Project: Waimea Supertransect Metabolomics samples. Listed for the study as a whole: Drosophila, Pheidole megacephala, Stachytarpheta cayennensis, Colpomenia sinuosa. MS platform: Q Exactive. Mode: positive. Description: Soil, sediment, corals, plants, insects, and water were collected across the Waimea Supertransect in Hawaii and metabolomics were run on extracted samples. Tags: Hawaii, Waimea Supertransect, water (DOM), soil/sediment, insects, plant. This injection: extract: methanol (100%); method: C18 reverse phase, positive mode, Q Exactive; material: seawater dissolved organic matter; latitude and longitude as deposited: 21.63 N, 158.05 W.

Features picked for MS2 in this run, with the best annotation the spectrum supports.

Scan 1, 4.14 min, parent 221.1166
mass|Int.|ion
161.0963|100.00|C11H13O+ (loss of C2H4O2)
133.1014|79.20|C10H13+ (loss of C3H4O3)
221.1174|78.66|precursor
119.0859|76.66|C9H11+
147.0806|76.32|C10H11O+ (loss of C3H6O2)
105.0704|49.80|C8H9+
143.0858|45.17|C11H11+ (loss of C2H6O3)
91.0549|28.10|C7H7+
175.1120|27.51|C12H15O+ (loss of CH2O2)
161.0600|22.77|C10H9O2+ (loss of C3H8O)
189.0913|21.80|C12H13O2+ (loss of CH4O)
147.1170|20.57|C11H15+ (loss of C2H2O3)
179.1067|17.74|C11H15O2+ (loss of C2H2O)
81.0706|17.27|C6H9+
161.1326|16.11|
203.1067|15.49|C13H15O2+ (loss of H2O)
193.1225|15.22|C12H17O2+ (loss of CO)
107.0860|14.73|C8H11+
What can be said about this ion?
Ion formula C13H17O3+; adduct and structure open.

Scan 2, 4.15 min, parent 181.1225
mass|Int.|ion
107.0860|100.00|C8H11+ (loss of C3H6O2)
121.1016|98.78|C9H13+ (loss of C2H4O2)
149.0963|40.38|C10H13O+ (loss of CH4O)
93.0705|34.69|C7H9+ (loss of C4H8O2)
105.0704|25.81|C8H9+ (loss of C3H8O2)
79.0550|21.40|C6H7+
181.1224|14.23|precursor
121.0653|10.27|C8H9O+ (loss of C3H8O)
163.1119|8.99|C11H15O+ (loss of H2O)
91.0549|6.39|C7H7+ (loss of C4H10O2)
125.0600|6.33|C7H9O2+ (loss of C4H8)
131.0859|6.30|C10H11+ (loss of CH6O2)
123.0809|5.96|C8H11O+ (loss of C3H6O)
139.0755|4.85|C8H11O2+ (loss of C3H6)
135.0807|4.80|C9H11O+ (loss of C2H6O)
98.1050|4.60|
163.0755|4.23|
107.0496|4.12|C7H7O+ (loss of C4H10O)
Annotation?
Ion formula C11H17O2+; adduct and structure open.

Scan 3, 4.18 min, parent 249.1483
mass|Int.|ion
249.1492|100.00|precursor
231.1381|73.00|C15H19O2+ (loss of H2O)
161.0963|40.06|C11H13O+ (loss of C4H8O2)
203.1433|39.79|C14H19O+ (loss of CH2O2)
191.1068|37.70|C12H15O2+ (loss of C3H6O)
189.1275|33.94|C13H17O+ (loss of C2H4O2)
189.0911|32.52|C12H13O2+ (loss of C3H8O)
175.0756|29.10|C11H11O2+ (loss of C4H10O)
133.1014|26.90|C10H13+
231.1026|24.17|
119.0858|22.99|C9H11+
217.0500|21.20|
145.1013|21.13|C11H13+
175.1120|21.12|C12H15O+ (loss of C3H6O2)
147.0806|20.89|C10H11O+
143.0858|20.28|C11H11+
185.1326|19.57|C14H17+ (loss of CH2O2 + H2O)
189.0549|19.57|
What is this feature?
Ion formula C15H21O3+; adduct and structure open. Class: Prenol lipids.

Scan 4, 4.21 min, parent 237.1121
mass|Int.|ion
177.0913|100.00|C11H13O2+ (loss of C2H4O2)
237.1122|80.49|precursor
205.0861|70.73|C12H13O3+ (loss of CH4O)
159.1171|48.62|C12H15+ (loss of CH2O4)
219.1380|42.19|
135.0807|41.83|C9H11O+
177.0551|40.44|C10H9O3+ (loss of C3H8O)
149.0963|38.13|C10H13O+ (loss of C3H4O3)
133.1015|38.04|C10H13+
163.1119|35.79|C11H15O+ (loss of C2H2O3)
177.1272|35.37|
107.0860|34.51|C8H11+
121.1015|34.41|C9H13+
163.0757|32.79|C10H11O2+ (loss of C3H6O2)
131.0857|31.03|C10H11+
81.0706|29.14|C6H9+
105.0704|27.72|C8H9+
191.1069|27.34|C12H15O2+ (loss of CH2O2)
What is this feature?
Ion formula C13H17O4+; adduct and structure open.

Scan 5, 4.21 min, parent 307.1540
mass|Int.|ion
185.0964|100.00|C13H13O+
307.1540|96.34|precursor
215.1068|91.31|C14H15O2+ (loss of C3H8O3)
157.1015|60.79|C12H13+
147.0806|60.40|C10H11O+
215.0347|57.71|
229.1225|55.57|C15H17O2+ (loss of C2H6O3)
215.0711|52.49|
183.0806|51.37|
187.1119|51.17|C13H15O+
247.0958|48.93|
173.0962|46.17|C12H13O+
247.1334|45.80|C15H19O3+ (loss of C2H4O2)
289.1441|45.46|C17H21O4+ (loss of H2O)
275.1288|44.09|C16H19O4+ (loss of CH4O)
275.0554|43.68|
229.0863|42.48|C14H13O3+ (loss of C3H10O2)
261.1127|41.97|C15H17O4+ (loss of C2H6O)
Best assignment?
Ion formula C17H23O5+; adduct and structure open.

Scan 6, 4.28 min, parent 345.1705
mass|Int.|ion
345.1700|100.00|precursor
327.1595|48.90|C20H23O4+ (loss of H2O)
285.0385|46.58|
239.0544|42.19|
175.0754|30.69|C11H11O2+
135.0807|28.81|C9H11O+
147.0804|27.64|C10H11O+
93.0705|27.42|C7H9+
299.1652|26.44|C19H23O3+ (loss of CH2O2)
145.1011|25.71|C11H13+
107.0857|25.51|C8H11+
225.1292|25.34|C16H17O+
131.0859|23.84|C10H11+
133.1016|22.89|C10H13+
193.0858|22.86|C11H13O3+
137.0603|22.85|C8H9O2+
285.1100|22.69|
105.0705|22.64|C8H9+
Best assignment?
Ion formula C20H25O5+; adduct and structure open.
Structure candidates for C20H24O5 [M+H]+, most likely first: C=C(C)C1CCC2=CC(OC2=O)C2(C)CC2C(=O)C=C(C)C(=O)C1O 0.06 | Eriocalyxin A, CC1C(=O)C23CC1CCC2C1(COC3=O)C(=O)C=CC(C)(C)C1C=O 0.06 | C=C(C)C1CCC2=CC(CC(C)=CC(=O)C3OC3(C)C(=O)C1)OC2=O 0.04 | none of these 0.84

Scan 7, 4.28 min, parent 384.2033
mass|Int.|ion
349.1661|100.00|C19H25O6+ (loss of H2O + NH3)
289.1447|88.72|C17H21O4+ (loss of C2H9NO3)
335.1506|70.41|C18H23O6+ (loss of CH7NO)
335.1136|68.41|
367.1766|67.19|C19H27O7+ (loss of NH3)
317.1397|65.53|C18H21O5+ (loss of CH9NO2)
289.1086|63.38|C16H17O5+ (loss of C3H13NO2)
331.1919|61.62|
271.1343|60.94|C17H19O3+
331.1553|59.03|C19H23O5+ (loss of 2 H2O + NH3)
349.2034|58.35|
275.1293|50.78|C16H19O4+
229.1227|50.54|
303.1609|47.92|C18H23O4+ (loss of CH7NO3)
349.1289|45.56|
257.1174|45.34|C16H17O3+
321.1709|44.85|C18H25O5+ (loss of CH5NO2)
187.1115|44.75|
Which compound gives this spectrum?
Ion C19H30NO7+, likely [M+NH4]+ of C19H26O7; structure open.

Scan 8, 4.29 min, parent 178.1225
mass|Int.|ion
178.1229|100.00|precursor
105.0340|95.56|C7H5O+ (loss of C4H11N)
119.0496|56.88|C8H7O+ (loss of C3H9N)
81.0706|11.88|C6H9+ (loss of C5H7NO)
86.0608|6.07|C4H8NO+ (loss of C7H8)
95.0861|3.21|
Best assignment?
Ion formula C11H16NO+; adduct and structure open.

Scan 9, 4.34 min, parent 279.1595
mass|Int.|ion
247.1330|100.00|C15H19O3+ (loss of CH4O)
201.1277|49.02|C14H17O+ (loss of C2H6O3)
219.1378|44.29|
279.1596|39.26|precursor
219.1020|35.50|C13H15O3+ (loss of C3H8O)
261.1491|31.52|C16H21O3+ (loss of H2O)
205.0862|29.91|C12H13O3+ (loss of C4H10O)
229.1224|29.37|C15H17O2+ (loss of CH6O2)
177.0912|26.93|C11H13O2+
159.0807|26.61|C11H11O+
219.0671|24.94|
173.0965|24.91|C12H13O+
187.0757|24.24|
145.1013|23.13|C11H13+
159.1169|22.77|C12H15+
247.0609|21.96|
173.1327|21.55|C13H17+
201.0914|21.09|C13H13O2+ (loss of C3H10O2)
Which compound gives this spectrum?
Ion formula C16H23O4+; adduct and structure open.

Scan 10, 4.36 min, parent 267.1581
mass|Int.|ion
235.1335|100.00|C14H19O3+ (loss of CH4O)
217.1226|88.77|C14H17O2+ (loss of CH6O2)
207.1017|75.44|C12H15O3+ (loss of C3H8O)
189.1275|70.61|C13H17O+ (loss of C2H6O3)
249.1482|66.21|
267.1597|60.06|precursor
175.0756|59.13|
165.0912|57.03|C10H13O2+
235.0971|56.84|
119.0859|51.46|C9H11+
147.0806|51.22|C10H11O+
161.0963|50.39|C11H13O+
179.1069|47.56|C11H15O2+ (loss of C4H8O2)
189.0912|47.51|C12H13O2+ (loss of C3H10O2)
175.1120|44.19|C12H15O+ (loss of C3H8O3)
207.1378|39.67|
133.1015|39.55|C10H13+
147.1169|38.33|C11H15+
Which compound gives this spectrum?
Ion formula C15H23O4+; adduct and structure open.

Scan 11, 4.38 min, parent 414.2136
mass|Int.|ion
347.1494|100.00|C19H23O6+ (loss of CH9NO2)
319.1178|84.96|C17H19O6+ (loss of C3H13NO2)
365.1606|79.64|C19H25O7+ (loss of CH7NO)
379.1756|75.49|C20H27O7+ (loss of H2O + NH3)
287.1280|70.90|C17H19O4+
301.1440|69.92|C18H21O4+
361.1644|69.48|
319.1549|68.85|C18H23O5+ (loss of C2H9NO3)
245.1172|68.80|
305.1026|64.11|
227.1073|59.28|C15H15O2+
259.0965|59.03|
259.1329|58.06|
241.1231|56.20|
329.1386|55.81|C19H21O5+ (loss of CH11NO3)
287.0923|52.83|
365.1228|52.69|
305.1389|52.20|C17H21O5+
Annotation?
Ion C20H32NO8+, likely [M+NH4]+ of C20H28O8; structure open.

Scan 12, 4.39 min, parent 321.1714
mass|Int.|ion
321.1705|100.00|precursor
261.1140|79.88|C15H17O4+ (loss of C3H8O)
303.1606|47.19|C18H23O4+ (loss of H2O)
243.1383|46.26|C16H19O2+ (loss of C2H6O3)
289.1450|44.21|C17H21O4+ (loss of CH4O)
201.0912|42.58|C13H13O2+
229.0865|41.14|
261.1500|41.14|C16H21O3+ (loss of C2H4O2)
215.1071|41.04|C14H15O2+
173.0965|39.94|C12H13O+
187.1119|38.60|C13H15O+
201.1280|36.04|C14H17O+
243.1014|35.18|
289.1090|33.30|
161.0963|29.88|C11H13O+
159.1171|29.52|C12H15+
229.1224|28.39|C15H17O2+ (loss of C3H8O3)
145.1015|27.49|C11H13+
Best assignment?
Ion formula C18H25O5+; adduct and structure open.

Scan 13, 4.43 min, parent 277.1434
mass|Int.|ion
217.1225|100.00|C14H17O2+ (loss of C2H4O2)
277.1439|71.97|precursor
217.0869|48.41|C13H13O3+ (loss of C3H8O)
171.1170|42.14|C13H15+
231.1380|41.53|
259.1330|40.55|C16H19O3+ (loss of H2O)
235.1329|34.89|
157.1014|33.15|C12H13+
189.0914|31.79|C12H13O2+ (loss of C4H8O2)
199.1118|31.69|C14H15O+ (loss of C2H6O3)
245.1179|31.03|C15H17O3+ (loss of CH4O)
189.1278|29.32|C13H17O+ (loss of C3H4O3)
175.1120|27.25|C12H15O+
203.1067|25.51|C13H15O2+ (loss of C3H6O2)
245.0809|22.71|
175.0756|22.60|C11H11O2+
206.0527|21.01|
161.0964|20.81|C11H13O+
What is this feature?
Ion formula C16H21O4+; adduct and structure open.

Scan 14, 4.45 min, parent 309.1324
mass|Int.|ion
235.1330|100.00|C14H19O3+ (loss of C2H2O3)
217.1224|83.15|C14H17O2+ (loss of C2H4O4)
231.1022|64.11|C14H15O3+ (loss of C2H6O3)
277.1442|53.03|
231.1387|51.61|C15H19O2+ (loss of CH2O4)
217.0865|41.06|C13H13O3+ (loss of C3H8O3)
291.1233|35.74|C16H19O5+ (loss of H2O)
263.1285|31.49|C15H19O4+ (loss of CH2O2)
309.1341|30.81|precursor
199.0756|29.91|C13H11O2+
197.0812|29.74|C10H13O4+
189.0907|28.81|
259.0972|28.34|C15H15O4+ (loss of CH6O2)
175.1120|25.63|C12H15O+
203.1070|25.15|C13H15O2+
259.1335|24.95|
249.1134|24.27|C14H17O4+ (loss of C2H4O2)
277.1091|23.46|C15H17O5+ (loss of CH4O)
Best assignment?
Ion formula C16H21O6+; adduct and structure open.

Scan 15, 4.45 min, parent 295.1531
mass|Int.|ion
217.1226|100.00|C14H17O2+ (loss of C2H6O3)
235.1330|83.84|C14H19O3+ (loss of C2H4O2)
221.1535|83.11|
245.1544|72.17|
221.1179|70.17|C13H17O3+ (loss of C3H6O2)
263.1286|66.11|C15H19O4+ (loss of CH4O)
189.1276|59.77|C13H17O+
175.1119|58.84|C12H15O+
203.1068|55.13|C13H15O2+ (loss of C3H8O3)
295.1540|53.08|precursor
161.0962|52.29|C11H13O+
175.0758|47.61|C11H11O2+
147.0808|45.97|C10H11O+
133.1014|44.58|C10H13+
235.0967|43.58|C13H15O4+ (loss of C3H8O)
157.1014|43.14|C12H13+
245.1177|40.72|C15H17O3+ (loss of CH6O2)
193.0862|39.60|C11H13O3+
Best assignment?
Ion formula C16H23O5+; adduct and structure open.

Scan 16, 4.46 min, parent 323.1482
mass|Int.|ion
231.1019|100.00|C14H15O3+ (loss of C3H8O3)
245.1175|66.36|C15H17O3+ (loss of C2H6O3)
203.1069|58.25|C13H15O2+
263.1287|54.83|C15H19O4+ (loss of C2H4O2)
323.1488|47.44|precursor
291.1235|45.92|C16H19O5+ (loss of CH4O)
185.0963|43.29|C13H13O+
189.0914|42.14|C12H13O2+
99.0447|41.82|C5H7O2+
213.0913|37.96|C14H13O2+
217.1225|35.74|C14H17O2+
157.1013|34.74|C12H13+
291.1599|33.30|
175.1119|32.91|C12H15O+
305.1391|32.64|C17H21O5+ (loss of H2O)
245.1538|31.01|C16H21O2+ (loss of CH2O4)
217.0864|28.27|C13H13O3+
231.0662|28.20|
Which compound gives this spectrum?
Ion formula C17H23O6+; adduct and structure open.

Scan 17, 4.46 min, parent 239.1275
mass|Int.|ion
105.0341|100.00|C7H5O+
163.0756|80.22|C10H11O2+ (loss of C3H8O2)
179.1069|24.26|C11H15O2+ (loss of C2H4O2)
207.1020|16.93|C12H15O3+ (loss of CH4O)
133.1014|14.17|C10H13+
161.0963|13.44|C11H13O+ (loss of C2H6O3)
119.0859|13.20|C9H11+
165.0913|12.38|C10H13O2+ (loss of C3H6O2)
123.0808|10.44|C8H11O+
221.0816|9.95|
239.1274|9.83|precursor
105.0704|9.50|C8H9+
179.0708|9.25|C10H11O3+ (loss of C3H8O)
221.1172|7.67|C13H17O3+ (loss of H2O)
161.1327|7.62|C12H17+ (loss of CH2O4)
95.0498|7.27|C6H7O+
221.1533|7.22|
93.0706|7.15|C7H9+
Identity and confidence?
Ion C13H19O4+, likely [M+H]+ of C13H18O4; structure open.

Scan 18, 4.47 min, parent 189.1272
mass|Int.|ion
189.1277|100.00|precursor
174.1042|41.24|C12H14O+•
133.1015|38.60|C10H13+ (loss of C3H4O)
161.1327|21.69|C12H17+ (loss of CO)
119.0859|20.29|C9H11+ (loss of C4H6O)
171.1171|10.43|C13H15+ (loss of H2O)
147.1170|9.23|C11H15+ (loss of C2H2O)
147.0807|9.09|C10H11O+ (loss of C3H6)
187.1121|8.95|
159.0806|6.61|C11H11O+ (loss of C2H6)
161.0965|6.49|C11H13O+ (loss of C2H4)
156.0938|5.97|C12H12+•
91.0548|5.62|C7H7+ (loss of C6H10O)
105.0704|5.38|C8H9+ (loss of C5H8O)
107.0496|3.86|C7H7O+ (loss of C6H10)
143.0857|3.28|C11H11+ (loss of C2H6O)
145.1017|3.06|C11H13+ (loss of C2H4O)
135.0809|2.41|C9H11O+ (loss of C4H6)
Identity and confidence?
Ion formula C13H17O+; adduct and structure open. Possibly an in-source product of 13.

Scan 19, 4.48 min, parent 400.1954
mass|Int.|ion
351.1443|100.00|C18H23O7+ (loss of CH7NO)
333.1339|63.28|C18H21O6+ (loss of CH9NO2)
305.1392|60.69|C17H21O5+ (loss of C2H9NO3)
365.1585|60.50|
291.1231|58.20|C16H19O5+
273.1130|57.76|C16H17O4+
245.1172|56.01|
217.1224|42.99|C14H17O2+
231.1022|42.97|
323.1498|41.21|C17H23O6+ (loss of C2H7NO2)
259.0967|40.01|
287.1284|39.50|C17H19O4+
365.2014|36.82|
319.1505|36.50|
259.1342|35.13|C16H19O3+
333.1704|33.84|
173.0962|32.93|C12H13O+
319.1230|32.91|
Annotation?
Ion C19H30NO8+, likely [M+NH4]+ of C19H26O8; structure open.

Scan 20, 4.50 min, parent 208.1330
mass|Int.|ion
208.1334|100.00|precursor
135.0443|94.68|C8H7O2+ (loss of C4H11N)
84.9604|13.02|
100.0762|11.15|C5H10NO+
Annotation?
Ion formula C12H18NO2+; adduct and structure open.
